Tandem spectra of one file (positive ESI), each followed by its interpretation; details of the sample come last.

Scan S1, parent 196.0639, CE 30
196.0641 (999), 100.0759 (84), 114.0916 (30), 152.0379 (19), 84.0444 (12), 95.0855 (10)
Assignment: [M+H]+ of C6H13NO4S: MES, O=S(=O)(O)CCN1CCOCC1. Class: Oxazinanes. Confidence 0.97. Eluted at 26 s.
Structure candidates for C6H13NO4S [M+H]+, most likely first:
  0.97 MES, O=S(=O)(O)CCN1CCOCC1
  0.03 other
Annotated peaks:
  84.0444 C4H6NO+ (loss of C2H8O3S)
  100.0759 C5H10NO+ methylene-morpholinium
  114.0916 C6H12NO+ (piece *CCN1CCOCC1)
  152.0379 C4H10NO3S+ (loss of C2H4O)
  196.0641 C6H14NO4S+ precursor

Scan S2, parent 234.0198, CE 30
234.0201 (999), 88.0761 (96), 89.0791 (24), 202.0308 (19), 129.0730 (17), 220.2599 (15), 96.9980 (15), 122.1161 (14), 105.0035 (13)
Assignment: [M+K]+ of C6H13NO4S: MES, O=S(=O)(O)CCN1CCOCC1. Class: Oxazinanes. This ion alone may not settle the call. Confidence 0.93. Eluted at 26 s.
Annotated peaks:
  88.0761 C4H10NO+ (piece *N1CCOCC1)
  96.9980 C4H3NS+•
  234.0201 C6H13KNO4S+ precursor

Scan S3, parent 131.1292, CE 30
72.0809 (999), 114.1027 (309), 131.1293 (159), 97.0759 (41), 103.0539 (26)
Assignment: [M+H]+ of C5H14N4: Agmatine, N=C(N)NCCCCN. Class: Organonitrogen compounds. Confidence 0.92. Eluted at 27 s.
Structure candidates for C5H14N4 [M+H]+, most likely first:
  0.92 Agmatine, N=C(N)NCCCCN
  0.08 other
Annotated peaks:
  72.0809 C4H10N+ (piece *CCCCN)
  114.1027 C5H12N3+ (loss of NH3)
  131.1293 C5H15N4+ precursor

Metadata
Organism or sample type: Arabidopsis thaliana
Acquired on: Thermo Q Exactive HF hybrid Orbitrap
Method: lipidomics, CSH C18, positive mode
Material: plant tissue
Dataset: Arabidopsis Nit1 knockout metabolomics
